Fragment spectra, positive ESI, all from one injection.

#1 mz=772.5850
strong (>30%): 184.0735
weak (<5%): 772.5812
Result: Likely formula C43H82NO8P ([M+H]+, ion C43H83NO8P+). Class: Glycerophospholipids.
Fragment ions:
  772.5812 = C43H83NO8P+ precursor
  184.0735 = C5H15NO4P+

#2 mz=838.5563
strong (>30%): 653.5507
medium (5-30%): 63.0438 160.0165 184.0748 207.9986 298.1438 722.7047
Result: PS 40:5, C46H80NO10P, [M+H]+; phosphatidylserine by its class-specific fragments.
Fragment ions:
  298.1438 = C18H20NO3+
  160.0165 = C5H7NO3P+
  63.0438 = C2H7O2+

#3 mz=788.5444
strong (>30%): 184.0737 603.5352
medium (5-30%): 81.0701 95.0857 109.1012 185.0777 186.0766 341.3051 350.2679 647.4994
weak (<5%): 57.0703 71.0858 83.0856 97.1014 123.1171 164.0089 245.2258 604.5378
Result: Level 3: PS 36:2 | C42H78NO10P | [M+H]+.
Fragment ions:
  647.4994 = C36H72O7P+ (C6H7NO3 lost)
  603.5352 = C39H71O4+ (C3H8NO6P lost)
  350.2679 = C21H36NO3+
  341.3051 = C21H41O3+
  109.1012 = C8H13+
  95.0857 = C7H11+
  81.0701 = C6H9+
  71.0858 = C5H11+

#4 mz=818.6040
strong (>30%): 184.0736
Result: Lipid: PC O-40:7 (C48H84NO7P, [M+H]+).
Fragment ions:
  184.0736 = C5H15NO4P+

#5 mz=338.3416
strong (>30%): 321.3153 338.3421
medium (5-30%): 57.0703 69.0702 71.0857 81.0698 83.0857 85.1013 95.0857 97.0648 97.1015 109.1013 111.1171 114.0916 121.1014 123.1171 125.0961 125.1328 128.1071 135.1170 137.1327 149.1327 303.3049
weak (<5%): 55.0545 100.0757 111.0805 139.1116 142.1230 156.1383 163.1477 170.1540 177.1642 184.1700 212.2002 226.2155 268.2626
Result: [M+H]+ of FA 22:1 amide, C22H43NO; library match, given at the level the spectrum supports.
Fragment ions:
  338.3421 = C22H44NO+ precursor
  321.3153 = C22H41O+ (NH3 lost)
  303.3049 = C22H39+ (H2O + NH3 lost)
  212.2002 = C13H26NO+ (C9H18 lost)
  184.1700 = C11H22NO+ (C11H22 lost)
  177.1642 = C13H21+ (C9H23NO lost)
  170.1540 = C10H20NO+ (C12H24 lost)
  163.1477 = C12H19+ (C10H25NO lost)
  156.1383 = C9H18NO+ (C13H26 lost)
  149.1327 = C11H17+ (C11H27NO lost)
  142.1230 = C8H16NO+ (C14H28 lost)
  139.1116 = C9H15O+ (C13H29N lost)
  137.1327 = C10H17+
  135.1170 = C10H15+
  128.1071 = C7H14NO+
  125.1328 = C9H17+
  125.0961 = C8H13O+
  123.1171 = C9H15+
  121.1014 = C9H13+
  114.0916 = C6H12NO+
  111.1171 = C8H15+
  111.0805 = C7H11O+
  109.1013 = C8H13+
  100.0757 = C5H10NO+
  97.1015 = C7H13+
  97.0648 = C6H9O+
  95.0857 = C7H11+
  85.1013 = C6H13+
  83.0857 = C6H11+
  81.0698 = C6H9+
  71.0857 = C5H11+
  69.0702 = C5H9+
  57.0703 = C4H9+
  55.0545 = C4H7+

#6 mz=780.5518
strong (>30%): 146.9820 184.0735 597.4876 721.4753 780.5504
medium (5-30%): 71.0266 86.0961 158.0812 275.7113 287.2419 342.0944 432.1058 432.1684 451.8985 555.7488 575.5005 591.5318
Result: Likely formula C42H80NO8P ([M+Na]+, ion C42H80NNaO8P+). Class: Glycerophospholipids.
Fragment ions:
  780.5504 = C42H80NNaO8P+ precursor
  721.4753 = C39H71NaO8P+ (C3H9N lost)
  591.5318 = C36H72NaO4+ (C6H8NO4P lost)
  575.5005 = C35H68NaO4+
  158.0812 = C7H12NO3+
  146.9820 = C2H5NaO4P+
  86.0961 = C5H12N+

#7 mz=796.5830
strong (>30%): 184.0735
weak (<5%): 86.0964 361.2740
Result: The ion is best explained as C45H83NO8P+.
Fragment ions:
  184.0735 = C5H15NO4P+

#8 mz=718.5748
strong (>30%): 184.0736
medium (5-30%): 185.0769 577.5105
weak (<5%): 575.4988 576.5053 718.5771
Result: [M+H]+ of PC O-32:1, C40H80NO7P (rule-based lipid annotation).
Fragment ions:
  718.5771 = C40H81NO7P+ precursor
  184.0736 = C5H15NO4P+

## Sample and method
Organism or sample type: Homo sapiens
Mass spectrometer: Thermo Q Exactive Orbitrap
Sample metadata: strain: LNCaP AI; method: positive polarity, reversed-phase C18; material: LNCaP AI cells; extract: butanol-methanol (1:1); chromatography: Reversed phase; Acquity CSH C18 (100 x 2.1mm, 1.7um)
Dataset: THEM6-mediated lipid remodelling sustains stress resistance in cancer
